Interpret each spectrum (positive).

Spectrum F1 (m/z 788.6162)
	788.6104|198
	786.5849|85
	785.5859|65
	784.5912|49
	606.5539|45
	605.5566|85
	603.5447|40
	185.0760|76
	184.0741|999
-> phosphatidylcholine; PC 36:1; C44H86NO8P; [M+H]+. RT 617 s.
Peak formulas, by exact mass: 606.5539 C35H77NO4P+; 788.6104 C44H87NO8P+ (precursor)

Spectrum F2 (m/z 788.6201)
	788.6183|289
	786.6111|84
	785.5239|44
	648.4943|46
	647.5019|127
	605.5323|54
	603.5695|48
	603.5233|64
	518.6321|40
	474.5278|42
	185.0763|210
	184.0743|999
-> [M+H]+ of PC 36:1, C44H86NO8P (rule-based lipid annotation). Only the total of carbons and double bonds is known. RT 621 s.
Peak formulas, by exact mass: 603.5695 C40H75O3+; 647.5019 C36H72O7P+; 648.4943 C35H71NO7P+; 788.6183 C44H87NO8P+ (precursor)

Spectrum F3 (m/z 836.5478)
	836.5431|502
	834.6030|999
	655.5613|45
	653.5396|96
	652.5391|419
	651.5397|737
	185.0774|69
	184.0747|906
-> [M+H]+ of PS 40:6, C46H78NO10P (rule-based lipid annotation). Only the total of carbons and double bonds is known. RT 641 s.

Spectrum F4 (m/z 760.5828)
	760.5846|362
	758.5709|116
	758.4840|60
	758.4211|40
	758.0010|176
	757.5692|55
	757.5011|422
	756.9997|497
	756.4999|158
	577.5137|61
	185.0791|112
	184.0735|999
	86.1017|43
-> Fragments are those of a phosphatidylcholine. Mass fits PC 34:1, C42H82NO8P, as [M+H]+. RT 643 s.
Peak formulas, by exact mass: 184.0735 C5H15NO4P+; 760.5846 C42H83NO8P+ (precursor)

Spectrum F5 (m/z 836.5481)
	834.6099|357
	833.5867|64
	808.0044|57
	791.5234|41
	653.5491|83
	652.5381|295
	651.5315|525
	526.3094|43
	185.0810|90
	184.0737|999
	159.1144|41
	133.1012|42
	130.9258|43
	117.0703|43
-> Ion C46H79NO10P+, likely [M+H]+ of C46H78NO10P; structure open. Estimated probability 0.94. RT 646 s.
Peak formulas, by exact mass: 117.0703 C9H9+; 133.1012 C10H13+; 184.0737 C5H15NO4P+; 185.0810 C9H13O4+; 526.3094 C24H49NO9P+; 653.5491 C43H73O4+; 791.5234 C45H76O9P+ loss of CH3NO

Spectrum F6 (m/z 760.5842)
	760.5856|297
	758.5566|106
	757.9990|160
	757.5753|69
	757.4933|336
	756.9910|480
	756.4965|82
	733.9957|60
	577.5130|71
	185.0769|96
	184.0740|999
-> PC 34:1, C42H82NO8P, [M+H]+; phosphatidylcholine by its class-specific fragments. Only the total of carbons and double bonds is known. RT 647 s.

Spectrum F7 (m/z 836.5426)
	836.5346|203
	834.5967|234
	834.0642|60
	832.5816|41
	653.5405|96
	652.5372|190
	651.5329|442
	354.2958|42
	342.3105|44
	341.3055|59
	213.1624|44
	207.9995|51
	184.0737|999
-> PS 40:6, C46H78NO10P, [M+H]+; phosphatidylserine by its class-specific fragments. Sum composition; the individual chains are not resolved. RT 649 s.
Peak formulas, by exact mass: 207.9995 C5H7NO6P+; 213.1624 C16H21+; 341.3055 C21H41O3+; 836.5346 C46H79NO10P+ (precursor)

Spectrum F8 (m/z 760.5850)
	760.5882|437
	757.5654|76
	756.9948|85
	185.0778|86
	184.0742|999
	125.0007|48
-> Ion C42H83NO8P+, likely [M+H]+ of C42H82NO8P; structure open. Class: Glycerophospholipids. Estimated probability 0.94. RT 652 s.
Peak formulas, by exact mass: 125.0007 C2H6O4P+; 760.5882 C42H83NO8P+ (precursor)

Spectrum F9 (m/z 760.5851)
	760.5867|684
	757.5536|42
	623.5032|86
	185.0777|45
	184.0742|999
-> PC 34:1, C42H82NO8P, [M+H]+; phosphatidylcholine by its class-specific fragments. Only the total of carbons and double bonds is known. RT 664 s.

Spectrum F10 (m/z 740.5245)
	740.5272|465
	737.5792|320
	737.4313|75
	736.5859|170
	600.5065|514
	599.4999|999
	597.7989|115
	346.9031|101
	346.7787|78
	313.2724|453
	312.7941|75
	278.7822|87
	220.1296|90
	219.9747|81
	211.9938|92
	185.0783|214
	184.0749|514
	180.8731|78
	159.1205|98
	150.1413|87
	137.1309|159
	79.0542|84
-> Composition C41H75NO8P+; not identified further. Class: Glycerophospholipids. Estimated probability 0.98. RT 674 s.
Peak formulas, by exact mass: 79.0542 C6H7+; 137.1309 C10H17+; 184.0749 C12H10NO+; 211.9938 C4H7NO7P+; 313.2724 C19H37O3+; 599.4999 C39H67O4+; 600.5065 C35H71NO4P+; 740.5272 C41H75NO8P+ (precursor)

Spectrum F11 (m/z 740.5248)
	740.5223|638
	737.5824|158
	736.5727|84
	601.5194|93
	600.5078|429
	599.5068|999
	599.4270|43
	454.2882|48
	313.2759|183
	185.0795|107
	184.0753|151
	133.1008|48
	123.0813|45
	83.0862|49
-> Composition C41H75NO8P+; not identified further. Class: Glycerophospholipids. Estimated probability 1.00. RT 675 s.
Peak formulas, by exact mass: 83.0862 C6H11+; 123.0813 C8H11O+; 133.1008 C10H13+; 184.0753 C12H10NO+; 185.0795 C9H13O4+; 454.2882 C21H45NO7P+; 599.5068 C39H67O4+; 601.5194 C39H69O4+; 740.5223 C41H75NO8P+ (precursor)

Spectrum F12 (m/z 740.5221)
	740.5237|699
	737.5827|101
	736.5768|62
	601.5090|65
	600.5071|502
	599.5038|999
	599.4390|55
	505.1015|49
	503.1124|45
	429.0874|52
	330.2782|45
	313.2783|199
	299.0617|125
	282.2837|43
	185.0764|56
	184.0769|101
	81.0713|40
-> Composition C41H75NO8P+; not identified further. Estimated probability 1.00. RT 676 s.
Peak formulas, by exact mass: 330.2782 C22H36NO+; 599.4390 C34H64O6P+; 599.5038 C39H67O4+; 600.5071 C35H71NO4P+; 740.5237 C41H75NO8P+ (precursor)

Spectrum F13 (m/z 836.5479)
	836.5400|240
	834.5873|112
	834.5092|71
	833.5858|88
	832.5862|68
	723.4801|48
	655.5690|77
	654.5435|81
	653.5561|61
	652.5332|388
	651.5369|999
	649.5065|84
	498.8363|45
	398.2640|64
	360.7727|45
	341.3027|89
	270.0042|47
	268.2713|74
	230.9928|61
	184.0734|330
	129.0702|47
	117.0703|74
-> PS 40:6, C46H78NO10P, [M+H]+; phosphatidylserine by its class-specific fragments. RT 684 s.
Peak formulas, by exact mass: 117.0703 C9H9+; 129.0702 C10H9+; 341.3027 C21H41O3+; 398.2640 C18H41NO6P+; 655.5690 C43H75O4+; 836.5400 C46H79NO10P+ (precursor)

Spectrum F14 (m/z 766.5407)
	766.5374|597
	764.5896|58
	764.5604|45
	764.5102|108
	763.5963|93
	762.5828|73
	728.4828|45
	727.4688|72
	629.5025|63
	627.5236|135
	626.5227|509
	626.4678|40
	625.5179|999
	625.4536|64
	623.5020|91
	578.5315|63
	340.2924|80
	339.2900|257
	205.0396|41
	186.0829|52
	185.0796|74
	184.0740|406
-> Composition C43H77NO8P+; not identified further. Estimated probability 0.99. RT 685 s.
Peak formulas, by exact mass: 339.2900 C21H39O3+; 578.5315 C40H68NO+; 625.5179 C41H69O4+; 626.5227 C37H73NO4P+; 766.5374 C43H77NO8P+ (precursor)

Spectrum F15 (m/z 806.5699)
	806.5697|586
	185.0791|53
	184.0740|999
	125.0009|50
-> Fragments are those of a phosphatidylcholine. Mass fits PC 38:6, C46H80NO8P, as [M+H]+. RT 687 s.
Peak formulas, by exact mass: 125.0009 C2H6O4P+; 806.5697 C46H81NO8P+ (precursor)

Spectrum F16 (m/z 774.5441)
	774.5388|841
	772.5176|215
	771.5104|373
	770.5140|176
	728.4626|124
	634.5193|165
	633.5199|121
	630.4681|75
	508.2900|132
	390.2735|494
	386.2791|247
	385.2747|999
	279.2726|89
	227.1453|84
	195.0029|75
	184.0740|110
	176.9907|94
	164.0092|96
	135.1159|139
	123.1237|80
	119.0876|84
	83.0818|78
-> Composition C45H77NO7P+; not identified further. Estimated probability 0.97. RT 687 s.
Peak formulas, by exact mass: 135.1159 C10H15+; 164.0092 C4H7NO4P+; 385.2747 C25H37O3+; 390.2735 C20H41NO4P+; 774.5388 C45H77NO7P+ (precursor)

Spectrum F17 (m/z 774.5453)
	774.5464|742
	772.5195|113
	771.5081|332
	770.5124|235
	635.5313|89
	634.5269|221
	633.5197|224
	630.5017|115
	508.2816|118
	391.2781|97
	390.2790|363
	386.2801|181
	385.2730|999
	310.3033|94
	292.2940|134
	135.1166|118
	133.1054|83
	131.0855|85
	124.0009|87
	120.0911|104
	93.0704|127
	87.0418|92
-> Composition C45H77NO7P+; not identified further. Class: Glycerophospholipids. Estimated probability 0.94. RT 688 s.
Peak formulas, by exact mass: 93.0704 C7H9+; 131.0855 C10H11+; 135.1166 C10H15+; 386.2801 C21H41NO3P+; 508.2816 C27H43NO6P+; 630.5017 C39H69NO3P+; 774.5464 C45H77NO7P+ (precursor)

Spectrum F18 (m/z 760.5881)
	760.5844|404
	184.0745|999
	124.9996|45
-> [M+H]+ of PC 34:1, C42H82NO8P (rule-based lipid annotation). Sum composition; the individual chains are not resolved. RT 697 s.
Peak formulas, by exact mass: 124.9996 C2H6O4P+; 760.5844 C42H83NO8P+ (precursor)

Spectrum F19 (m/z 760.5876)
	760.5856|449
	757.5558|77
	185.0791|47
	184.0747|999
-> PC 34:1, C42H82NO8P, [M+H]+; phosphatidylcholine by its class-specific fragments. Sum composition; the individual chains are not resolved. RT 698 s.
Peak formulas, by exact mass: 184.0747 C12H10NO+; 760.5856 C42H83NO8P+ (precursor)

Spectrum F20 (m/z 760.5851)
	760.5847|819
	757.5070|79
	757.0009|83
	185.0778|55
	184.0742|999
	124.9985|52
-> [M+H]+ of PC 34:1, C42H82NO8P (rule-based lipid annotation). Sum composition; the individual chains are not resolved. RT 699 s.
Peak formulas, by exact mass: 124.9985 C2H6O4P+; 760.5847 C42H83NO8P+ (precursor)

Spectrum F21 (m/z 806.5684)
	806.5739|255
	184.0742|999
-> phosphatidylcholine; PC 38:6; C46H80NO8P; [M+H]+. RT 723 s.

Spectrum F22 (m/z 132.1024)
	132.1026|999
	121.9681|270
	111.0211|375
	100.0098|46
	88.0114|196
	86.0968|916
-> Ion C6H14NO2+, likely [M+H]+ of C6H13NO2; structure open. Class: Carboxylic acids and derivatives. Estimated probability 0.96. RT 727 s.
Peak formulas, by exact mass: 86.0968 C5H12N+ loss of CH2O2; 132.1026 C6H14NO2+ (precursor)
Ranked candidates for C6H13NO2 [M+H]+: 0.22 Isoleucine, CCC(C)C(N)C(=O)O; 0.05 Leucine, CC(C)CC(N)C(=O)O; 0.73 other

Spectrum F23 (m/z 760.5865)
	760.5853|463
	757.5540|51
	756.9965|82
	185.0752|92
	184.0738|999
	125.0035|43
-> Fragments are those of a phosphatidylcholine. Mass fits PC 34:1, C42H82NO8P, as [M+H]+. RT 733 s.

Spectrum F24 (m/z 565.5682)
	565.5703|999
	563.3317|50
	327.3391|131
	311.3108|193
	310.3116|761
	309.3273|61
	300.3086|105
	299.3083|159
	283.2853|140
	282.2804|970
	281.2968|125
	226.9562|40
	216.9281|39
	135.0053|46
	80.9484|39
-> Ion C36H73N2O2+, likely [M+H]+ of C36H72N2O2; structure open. Class: Fatty Acyls. Estimated probability 0.97. RT 858 s.
Peak formulas, by exact mass: 281.2968 C18H37N2+; 282.2804 C18H36NO+; 309.3273 C20H41N2+; 310.3116 C20H40NO+; 327.3391 C20H43N2O+; 565.5703 C36H73N2O2+ (precursor)
Ranked candidates for C36H72N2O2 [M+H]+: 0.50 N-[2-(hexadecanoylamino)ethyl]octadecanamide, CCCCCCCCCCCCCCCCCC(=O)NCCNC(=O)CCCCCCCCCCCCCCC; 0.50 other

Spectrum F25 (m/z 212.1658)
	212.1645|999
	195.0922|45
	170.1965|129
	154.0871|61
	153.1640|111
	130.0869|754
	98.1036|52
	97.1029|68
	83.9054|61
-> Composition C12H22NO2+; not identified further. Estimated probability 0.99. RT 865 s.
Peak formulas, by exact mass: 130.0869 C6H12NO2+ loss of C6H10; 153.1640 C11H21+ loss of CHNO2; 154.0871 C8H12NO2+ loss of C4H10; 212.1645 C12H22NO2+ (precursor)
Ranked candidates for C12H21NO2 [M+H]+: 0.18 1-cyclohexylpiperidine-2-carboxylic acid, O=C(O)C1CCCCN1C1CCCCC1; 0.18 1-(cyclohexylamino)cyclopentane-1-carboxylic acid, O=C(O)C1(NC2CCCCC2)CCCC1; 0.05 cyclohexyl piperidine-2-carboxylate, O=C(OC1CCCCC1)C1CCCCN1; 0.59 other

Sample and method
Sample origin: Mus musculus
Mass spectrometer: maXis
Preparation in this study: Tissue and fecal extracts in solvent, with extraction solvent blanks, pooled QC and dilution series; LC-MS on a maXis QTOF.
Study: CalTech murine model autism study
